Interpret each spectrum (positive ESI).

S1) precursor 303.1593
93.0701  26 C7H9+
105.0700  38 C8H9+
119.0856  27 C9H11+
143.0857  72 C11H11+
145.1014  32 C11H13+
157.1014  32 C12H13+
171.0806  29 C12H11O+
195.1170  27 C15H15+
197.1326  72 C15H17+
239.1435  30 C17H19O+ loss of CH2O2 + H2O
243.1382  34 C16H19O2+ loss of C2H4O2
257.1540  65 C17H21O2+ loss of CH2O2
285.1493  61 C18H21O3+ loss of H2O
303.1592  100 precursor
Best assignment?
Ion formula C18H23O4+; adduct and structure open. Eluted at 531 s.

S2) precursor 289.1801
109.0651  8 C7H9O+
121.1013  11 C9H13+
149.0600  59 C9H9O2+
149.0962  11 C10H13O+
151.0757  10 C9H11O2+
161.1327  8 C12H17+
171.1171  7 C13H15+
177.0914  8 C11H13O2+
189.1277  18 C13H17O+
191.1069  22 C12H15O2+ loss of C6H10O
207.1383  15 C13H19O2+ loss of C5H6O
229.1591  8 C16H21O+ loss of C2H4O2
271.1695  53 C18H23O2+ loss of H2O
289.1801  100 precursor
Best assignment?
Ion formula C18H25O3+; adduct and structure open. Eluted at 532 s.

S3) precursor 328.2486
85.0650  10 C5H9O+
95.0856  18 C7H11+
97.0649  18 C6H9O+
113.0962  24 C7H13O+
140.1071  19 C8H14NO+
155.1069  100 C9H15O2+
158.1178  68 C8H16NO2+
165.0913  10 C10H13O2+
176.1285  31 C8H18NO3+
191.1064  10
237.1125  30
265.1807  14 C16H25O3+ loss of C2H9NO
293.1747  12
328.2502  21 precursor
What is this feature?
Ion formula C18H34NO4+; adduct and structure open. Eluted at 533 s.

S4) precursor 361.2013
81.0700  10 C6H9+
99.0442  9 C5H7O2+
107.0856  9 C8H11+
127.0391  68 C6H7O3+
135.0803  9 C9H11O+
145.1014  8 C11H13+
159.1172  13 C12H15+
269.1538  13 C18H21O2+ loss of C3H8O3
273.1141  10
283.1690  9 C19H23O2+ loss of C2H6O3
311.1625  12
329.1748  22 C20H25O4+ loss of CH4O
343.1908  17 C21H27O4+ loss of H2O
361.2007  100 precursor
What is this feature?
Ion formula C21H29O5+; adduct and structure open. Eluted at 534 s.

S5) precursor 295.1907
107.0493  25 C7H7O+
119.0857  30 C9H11+
121.1014  24 C9H13+
133.1014  32 C10H13+
149.0964  24 C10H13O+
161.0964  35 C11H13O+
175.1121  30 C12H15O+
179.1069  58 C11H15O2+
193.1225  24 C12H17O2+
221.1174  39 C13H17O3+ loss of C4H10O
235.1696  29 C15H23O2+ loss of C2H4O2
239.1281  100 C13H19O4+ loss of C4H8
277.1806  34 C17H25O3+ loss of H2O
295.1913  100 precursor
What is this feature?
Ion formula C17H27O4+; adduct and structure open. Eluted at 535 s.

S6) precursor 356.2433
85.0286  100 C4H5O2+
95.0857  35 C7H11+
99.0442  69 C5H7O2+
109.1012  49 C8H13+
128.1071  38
137.0962  69 C9H13O+
261.1490  38 C16H21O3+ loss of C3H13NO2
289.1443  33
293.1747  38 C17H25O4+ loss of C2H9NO
297.2056  30 C17H29O4+ loss of C2H5NO
307.1537  43
321.1695  42
321.2066  32 C19H29O4+ loss of H2O + NH3
339.1398  33
Annotation?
Ion formula C19H34NO5+; adduct and structure open. Eluted at 538 s.

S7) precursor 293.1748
107.0856  26 C8H11+
119.0858  25 C9H11+
121.1012  23 C9H13+
133.1015  23 C10H13+
149.0963  43 C10H13O+
159.1169  28 C12H15+
201.1635  26 C15H21+ loss of C2H4O4
215.1431  24 C15H19O+ loss of C2H6O3
229.1589  60 C16H21O+ loss of CH2O2 + H2O
233.1539  31 C15H21O2+ loss of C2H4O2
247.1695  55 C16H23O2+ loss of CH2O2
257.1542  34 C17H21O2+ loss of 2 H2O
275.1645  100 C17H23O3+ loss of H2O
293.1748  81 precursor
Identity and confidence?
Ion formula C17H25O4+; adduct and structure open. Eluted at 539 s.

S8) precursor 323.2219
93.0700  38 C7H9+
105.0701  37 C8H9+
107.0856  38 C8H11+
119.0856  40 C9H11+
121.1013  59 C9H13+
133.1013  100 C10H13+
135.1169  37 C10H15+
147.1168  67 C11H15+
171.1167  39 C13H15+
179.0706  56 C10H11O3+
180.0737  59
213.1639  71 C16H21+
231.1745  72 C16H23O+ loss of C3H8O3
323.2221  59 precursor
Best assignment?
Ion formula C19H31O4+; adduct and structure open. Eluted at 540 s.

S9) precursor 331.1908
93.0700  17 C7H9+
101.0598  26 C5H9O2+
107.0857  24 C8H11+
111.0442  34 C6H7O2+
119.0856  21 C9H11+
129.0547  21 C6H9O3+
149.1328  17 C11H17+
157.1015  17 C12H13+
167.1434  16 C11H19O+
225.1279  17 C16H17O+
267.1747  21 C19H23O+ loss of CH2O2 + H2O
285.1849  43 C19H25O2+ loss of CH2O2
313.1802  39 C20H25O3+ loss of H2O
331.1904  100 precursor
Which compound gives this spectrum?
Ion formula C20H27O4+; adduct and structure open. Eluted at 542 s.

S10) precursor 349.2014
79.0546  46 C6H7+
91.0542  39 C7H7+
93.0700  38 C7H9+
105.0699  42 C8H9+
107.0856  81 C8H11+
119.0858  50 C9H11+
131.0855  45 C10H11+
145.1013  40 C11H13+
149.0961  45 C10H13O+
151.0755  40 C9H11O2+
169.0860  49 C9H13O3+
195.1016  42 C11H15O3+
331.1911  68 C20H27O4+ loss of H2O
349.2012  100 precursor
Identity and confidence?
Likely formula C20H28O5 ([M+H]+, ion C20H29O5+). Eluted at 543 s.
Structure candidates for C20H28O5 [M+H]+, most likely first: CC(=CC1CC(C)=CC(=O)O1)CCCC1(C)OC(C)(C)C(=O)C=C1O, p=19%; CC(=CC1CC(C)=CC(=O)O1)CCCC(CO)C1=CC(=O)C(C)(C)O1, p=5%; other, p=76%

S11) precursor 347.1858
95.0855  27 C7H11+
107.0856  31 C8H11+
109.1013  30 C8H13+
119.0858  33 C9H11+
155.1066  41 C9H15O2+
269.1539  36 C18H21O2+ loss of C2H6O3
283.1698  30 C19H23O2+ loss of CH2O2 + H2O
287.1646  33 C18H23O3+ loss of C2H4O2
301.1800  31 C19H25O3+ loss of CH2O2
315.1591  38 C19H23O4+ loss of CH4O
329.1746  57 C20H25O4+ loss of H2O
329.2120  31
330.1768  25
347.1842  100 precursor
Annotation?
Ion formula C20H27O5+; adduct and structure open. Eluted at 544 s.

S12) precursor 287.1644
83.0494  31 C5H7O+
137.0961  13 C9H13O+
149.0599  78 C9H9O2+
149.0963  11 C10H13O+
157.1014  12 C12H13+
159.1169  11 C12H15+
171.1172  11 C13H15+
203.1071  15 C13H15O2+ loss of C5H8O
227.1431  17 C16H19O+ loss of C2H4O2
241.1588  15 C17H21O+ loss of CH2O2
245.1533  20 C16H21O2+ loss of C2H2O
269.1537  30 C18H21O2+ loss of H2O
269.2670  26
287.1643  100 precursor
What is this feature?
Ion formula C18H23O3+; adduct and structure open. Eluted at 544 s.

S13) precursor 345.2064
95.0854  14 C7H11+
105.0698  12 C8H9+
109.0650  11 C7H9O+
119.0856  10 C9H11+
121.1013  10 C9H13+
133.1014  10 C10H13+
137.0966  10 C9H13O+
155.1068  18 C9H15O2+
157.1013  9 C12H13+
161.0964  10 C11H13O+
165.0912  63 C10H13O2+
313.1806  12 C20H25O3+ loss of CH4O
327.1965  20 C21H27O3+ loss of H2O
345.2068  100 precursor
What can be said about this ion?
Ion formula C21H29O4+; adduct and structure open. Eluted at 545 s.

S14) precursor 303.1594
95.0493  10 C6H7O+
109.0650  11 C7H9O+
109.1014  9 C8H13+
123.0806  9 C8H11O+
137.0599  67 C8H9O2+
137.0963  100 C9H13O+
165.0549  63 C9H9O3+
167.0704  7 C9H11O3+
193.0863  12 C11H13O3+
219.0668  15
219.1018  34 C13H15O3+ loss of C5H8O
232.1464  9
285.1492  17 C18H21O3+ loss of H2O
303.1602  73 precursor
What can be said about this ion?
Ion formula C18H23O4+; adduct and structure open. Eluted at 545 s.

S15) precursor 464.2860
83.0858  7 C6H11+
97.1013  32 C7H13+
107.0856  16 C8H11+
109.1014  7 C8H13+
125.0962  54 C8H13O+
135.0806  12 C9H11O+
153.0913  11 C9H13O2+
171.1019  22 C9H15O3+
189.1123  46 C9H17O4+
203.1276  18 C10H19O4+
227.1279  84 C12H19O4+
245.1386  100 C12H21O5+
259.1542  50 C13H23O5+
429.2499  39 C22H37O8+ loss of H2O + NH3
What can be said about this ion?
Likely formula C22H38O9 ([M+NH4]+, ion C22H42NO9+). Eluted at 547 s.
Structure candidates for C22H38O9 [M+NH4]+, most likely first: COC(=O)CCCCCCCC(=O)OCC(O)COC(=O)CCCCCCCC(=O)O (in silico), p=5%; COC(=O)CCCCCCCC(=O)OC(CO)COC(=O)CCCCCCCC(=O)O (in silico), p=4%; COC(=O)CCCCCCCC(=O)OCC(CO)OC(=O)CCCCCCCC(=O)O (in silico), p=4%; other, p=87%

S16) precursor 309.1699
207.1018  12 C12H15O3+
263.1645  91 C16H23O3+ loss of CH2O2
291.1594  100 C17H23O4+ loss of H2O
309.1704  13 precursor
Best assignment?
Ion formula C17H25O5+; adduct and structure open. Eluted at 553 s.

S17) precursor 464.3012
106.0500  56 C3H8NO3+
107.0857  66 C8H11+
109.1013  100 C8H13+
121.1013  79 C9H13+
135.1169  94 C10H15+
145.1013  45 C11H13+
147.1169  46 C11H15+
151.1120  76 C10H15O+
159.1171  62 C12H15+
171.1169  56 C13H15+
173.1326  44 C13H17+
185.1327  58 C14H17+
428.2803  82 C26H38NO4+ loss of 2 H2O
446.2910  54 C26H40NO5+ loss of H2O
Best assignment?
Ion formula C26H42NO6+; adduct and structure open. Eluted at 555 s.

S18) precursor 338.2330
95.0857  24 C7H11+
109.1013  19 C8H13+
123.1170  29 C9H15+
124.0064  47
201.1643  17 C15H21+
275.1646  18 C17H23O3+ loss of C2H9NO
275.2010  38 C18H27O2+ loss of CH5NO2
285.1852  20 C19H25O2+ loss of 2 H2O + NH3
293.2113  47 C18H29O3+ loss of CH3NO
303.1959  38 C19H27O3+ loss of H2O + NH3
320.2259  56
321.1700  40
321.2065  100 C19H29O4+ loss of NH3
338.2363  42 precursor
Best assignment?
Ion formula C19H32NO4+; adduct and structure open. Eluted at 556 s.

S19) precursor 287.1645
121.0649  12 C8H9O+
121.1013  12 C9H13+
145.1011  13 C11H13+
149.0963  32 C10H13O+
159.1170  12 C12H15+
173.0964  46 C12H13O+
187.1119  26 C13H15O+
211.1120  11 C15H15O+ loss of C3H8O2
227.1431  16 C16H19O+ loss of C2H4O2
229.1227  88 C15H17O2+ loss of C3H6O
241.1590  11 C17H21O+ loss of CH2O2
245.1537  11 C16H21O2+ loss of C2H2O
269.1537  22 C18H21O2+ loss of H2O
287.1642  100 precursor
What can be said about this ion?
Ion formula C18H23O3+; adduct and structure open. Eluted at 556 s.

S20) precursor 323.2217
95.0857  32 C7H11+
97.0650  32 C6H9O+
107.0857  35 C8H11+
113.0962  52 C7H13O+
119.0858  25 C9H11+
121.1013  29 C9H13+
123.0805  26 C8H11O+
133.1014  34 C10H13+
155.1069  100 C9H15O2+
179.0710  24 C10H11O3+
179.1432  22 C12H19O+
200.1728  23
249.1855  26 C16H25O2+ loss of C3H6O2
305.1748  23
What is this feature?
Tentative composition C19H31O4+. Eluted at 559 s.

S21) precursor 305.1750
151.0756  13 C9H11O2+
159.1171  9 C12H15+
161.0964  9 C11H13O+
189.0914  9 C12H13O2+
199.1485  6 C15H19+
199.1695  6
203.1068  9 C13H15O2+
227.1433  10 C16H19O+ loss of C2H6O3
231.1017  12 C14H15O3+ loss of C4H10O
245.1540  18 C16H21O2+ loss of C2H4O2
249.1127  11 C14H17O4+ loss of C4H8
287.1646  15 C18H23O3+ loss of H2O
287.2008  6
305.1753  100 precursor
What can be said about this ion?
Ion formula C18H25O4+; adduct and structure open. Eluted at 560 s.

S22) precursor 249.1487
93.0700  5 C7H9+
105.0700  6 C8H9+
129.0699  14 C10H9+
131.0856  12 C10H11+
143.0857  27 C11H11+
145.1013  9 C11H13+
171.1170  85 C13H15+ loss of C2H6O3
173.1326  9 C13H17+ loss of C2H4O3
175.0756  6 C11H11O2+ loss of C4H10O
189.1276  12 C13H17O+ loss of C2H4O2
199.1119  25 C14H15O+ loss of CH6O2
217.1226  100 C14H17O2+ loss of CH4O
221.1539  12 C14H21O2+ loss of CO
249.1489  9 precursor
What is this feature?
Ion formula C15H21O3+; adduct and structure open. Eluted at 564 s.

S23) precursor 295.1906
83.0858  10 C6H11+
85.0286  76 C4H5O2+
101.0235  33 C4H5O3+
133.1013  10 C10H13+
139.1119  22 C9H15O+
161.0962  11 C11H13O+
165.0549  11 C9H9O3+
175.1119  32 C12H15O+
179.1067  8 C11H15O2+
193.1225  28 C12H17O2+
203.1068  14
221.1175  100 C13H17O3+ loss of C4H10O
239.1280  22 C13H19O4+ loss of C4H8
295.1924  25 precursor
Which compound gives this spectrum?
Likely formula C17H26O4 ([M+H]+, ion C17H27O4+). Eluted at 571 s.

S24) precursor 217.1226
79.0545  4 C6H7+
91.0543  4 C7H7+
97.0285  34 C5H5O2+
105.0700  6 C8H9+
123.0442  10 C7H7O2+ loss of C7H10
129.0700  4 C10H9+ loss of C4H8O2
133.1013  16 C10H13+ loss of C4H4O2
147.0442  4 C9H7O2+ loss of C5H10
173.0600  5 C11H9O2+ loss of C3H8
174.0677  10 C11H10O2+•
175.0755  4 C11H11O2+ loss of C3H6
187.0755  5 C12H11O2+ loss of C2H6
188.0834  5 C12H12O2+•
217.1227  100 precursor
What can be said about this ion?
Ion formula C14H17O2+; adduct and structure open. Eluted at 574 s.

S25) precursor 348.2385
83.0494  15 C5H7O+
97.0649  12 C6H9O+
101.0599  24 C5H9O2+
111.0442  100 C6H7O2+
115.0755  34 C6H11O2+
129.0547  48 C6H9O3+
135.1170  24 C10H15+
143.0705  57 C7H11O3+
147.0653  17 C6H11O4+
153.1276  44 C10H17O+
161.0812  48 C7H13O4+
185.1537  23 C11H21O2+
281.1754  20 C16H25O4+ loss of CH9NO2
331.2129  12 C17H31O6+ loss of NH3
Annotation?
Likely formula C17H30O6 ([M+NH4]+, ion C17H34NO6+). Eluted at 575 s.

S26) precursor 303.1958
95.0856  12 C7H11+
107.0855  11 C8H11+
119.0856  9 C9H11+
123.0805  20 C8H11O+
133.1013  13 C10H13+
151.0755  28 C9H11O2+
161.0962  11 C11H13O+
179.1069  14 C11H15O2+
189.1276  9 C13H17O+
207.1380  16 C13H19O2+ loss of C6H8O
229.1224  10 C15H17O2+ loss of C4H10O
285.1485  8
285.1846  12 C19H25O2+ loss of H2O
303.1951  100 precursor
What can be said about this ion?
Ion formula C19H27O3+; adduct and structure open. May be an in-source fragment. Eluted at 578 s.

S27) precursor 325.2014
127.0755  6 C7H11O2+
163.1119  8 C11H15O+
181.1225  6 C11H17O2+
191.1069  6 C12H15O2+
209.1174  100 C12H17O3+
237.1124  77 C13H17O4+ loss of C5H12O
247.1696  7 C16H23O2+ loss of C2H6O3
251.1279  7 C14H19O4+ loss of C4H10O
265.1802  25 C16H25O3+ loss of C2H4O2
269.1386  15 C14H21O5+ loss of C4H8
279.1959  20 C17H27O3+ loss of CH2O2
293.1750  19 C17H25O4+ loss of CH4O
307.1907  41 C18H27O4+ loss of H2O
325.2021  16 precursor
Which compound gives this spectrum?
Ion formula C18H29O5+; adduct and structure open. Eluted at 579 s.

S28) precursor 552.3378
81.0338  21 C5H5O+
81.0701  16 C6H9+
85.0286  29 C4H5O2+
95.0857  40 C7H11+
97.0285  17 C5H5O2+
109.0286  79 C6H5O2+
109.1014  36 C8H13+
121.1013  20 C9H13+
127.0391  100 C6H7O3+
135.1170  18 C10H15+
187.0603  20 C8H11O5+
209.1903  34 C14H25O+
395.2434  28
413.2541  17
Identity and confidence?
Likely formula C26H46O11 ([M+NH4]+, ion C26H50NO11+). Likely class: Saccharolipids. Eluted at 580 s.

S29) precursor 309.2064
83.0857  20 C6H11+
95.0856  20 C7H11+
115.0391  100 C5H7O3+
133.1013  35 C10H13+
137.0600  35 C8H9O2+
165.0549  40 C9H9O3+
175.1120  28 C12H15O+
179.1068  27 C11H15O2+
193.1225  91 C12H17O2+
221.1174  60 C13H17O3+ loss of C5H12O
249.1855  28 C16H25O2+ loss of C2H4O2
253.1438  32 C14H21O4+ loss of C4H8
277.1801  29 C17H25O3+ loss of CH4O
281.2114  69 C17H29O3+ loss of CO
What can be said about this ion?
Ion formula C18H29O4+; adduct and structure open. Eluted at 587 s.

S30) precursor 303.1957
95.0492  5 C6H7O+
95.0856  9 C7H11+
107.0856  5 C8H11+
119.0857  4 C9H11+
123.0806  15 C8H11O+
133.1013  8 C10H13+
135.1170  4 C10H15+
151.0756  24 C9H11O2+
161.0963  7 C11H13O+
179.1068  8 C11H15O2+
189.1276  9 C13H17O+
207.1382  14 C13H19O2+ loss of C6H8O
285.1851  5 C19H25O2+ loss of H2O
303.1957  100 precursor
What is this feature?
Ion formula C19H27O3+; adduct and structure open. Eluted at 588 s.

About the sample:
Source given for the study: Ocean Environmental Samples
Mass spectrometer: Q Exactive
Method: Q Exactive LC-MS
Title: 220420 PlumesBlooms EnvMetabOrbi
Tags: Ocean
MassIVE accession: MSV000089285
